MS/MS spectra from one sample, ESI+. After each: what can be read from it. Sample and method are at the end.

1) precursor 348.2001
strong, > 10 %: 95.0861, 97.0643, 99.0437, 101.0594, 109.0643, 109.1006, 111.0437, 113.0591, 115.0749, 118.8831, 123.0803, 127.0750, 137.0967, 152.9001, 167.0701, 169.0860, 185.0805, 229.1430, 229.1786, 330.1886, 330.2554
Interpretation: Likely formula C16H26O7 ([M+NH4]+, ion C16H30NO7+). Confidence 0.77. Observed at 224 s.
Assigned peaks: 95.0861 C7H11+; 97.0643 C6H9O+; 99.0437 C5H7O2+; 101.0594 C5H9O2+; 109.0643 C7H9O+; 109.1006 C8H13+; 111.0437 C6H7O2+; 113.0591 C6H9O2+; 115.0749 C6H11O2+; 123.0803 C8H11O+; 127.0750 C7H11O2+; 137.0967 C9H13O+; 167.0701 C9H11O3+; 169.0860 C9H13O3+; 185.0805 C9H13O4+; 229.1430 C12H21O4+; 229.1786 C13H25O3+

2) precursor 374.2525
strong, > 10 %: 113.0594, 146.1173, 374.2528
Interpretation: The ion is best explained as C19H36NO6+. Observed at 197 s.
Assigned peaks: 113.0594 C6H9O2+; 146.1173 C7H16NO2+; 374.2528 precursor

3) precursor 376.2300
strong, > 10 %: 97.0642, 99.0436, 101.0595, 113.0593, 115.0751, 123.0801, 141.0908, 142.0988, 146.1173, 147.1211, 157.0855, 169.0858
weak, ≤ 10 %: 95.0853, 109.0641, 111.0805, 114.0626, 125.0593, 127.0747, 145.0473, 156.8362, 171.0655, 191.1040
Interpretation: Ion formula C18H34NO7+; adduct and structure open. Confidence 0.93. Observed at 195 s.
Assigned peaks: 95.0853 C7H11+; 97.0642 C6H9O+; 99.0436 C5H7O2+; 101.0595 C5H9O2+; 109.0641 C7H9O+; 111.0805 C7H11O+; 113.0593 C6H9O2+; 115.0751 C6H11O2+; 123.0801 C8H11O+; 125.0593 C7H9O2+; 127.0747 C7H11O2+; 141.0908 C8H13O2+; 157.0855 C8H13O3+; 169.0858 C9H13O3+; 171.0655 C8H11O4+

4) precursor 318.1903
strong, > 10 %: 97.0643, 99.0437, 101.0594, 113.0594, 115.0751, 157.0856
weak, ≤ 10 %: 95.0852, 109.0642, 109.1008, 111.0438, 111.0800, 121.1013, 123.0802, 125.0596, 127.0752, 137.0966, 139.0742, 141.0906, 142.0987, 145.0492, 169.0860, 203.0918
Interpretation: Ion formula C15H28NO6+; adduct and structure open. Confidence 0.99. Observed at 279 s.
Assigned peaks: 95.0852 C7H11+; 97.0643 C6H9O+; 99.0437 C5H7O2+; 101.0594 C5H9O2+; 109.0642 C7H9O+; 109.1008 C8H13+; 111.0438 C6H7O2+; 113.0594 C6H9O2+; 115.0751 C6H11O2+; 123.0802 C8H11O+; 125.0596 C7H9O2+; 137.0966 C9H13O+; 141.0906 C8H13O2+; 145.0492 C6H9O4+; 157.0856 C8H13O3+; 169.0860 C9H13O3+

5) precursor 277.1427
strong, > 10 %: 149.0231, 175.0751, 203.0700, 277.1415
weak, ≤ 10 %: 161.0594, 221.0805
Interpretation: Likely formula C16H20O4 ([M+H]+, ion C16H21O4+). Confidence 0.70. Observed at 234 s.
Assigned peaks: 149.0231 C8H5O3+; 175.0751 C11H11O2+; 203.0700 C12H11O3+; 277.1415 precursor

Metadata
Species: Homo sapiens
Instrument: LTQ Velos ETD
Material: blood plasma
Method: LC-MS/MS lipidomics, positive mode
Dataset: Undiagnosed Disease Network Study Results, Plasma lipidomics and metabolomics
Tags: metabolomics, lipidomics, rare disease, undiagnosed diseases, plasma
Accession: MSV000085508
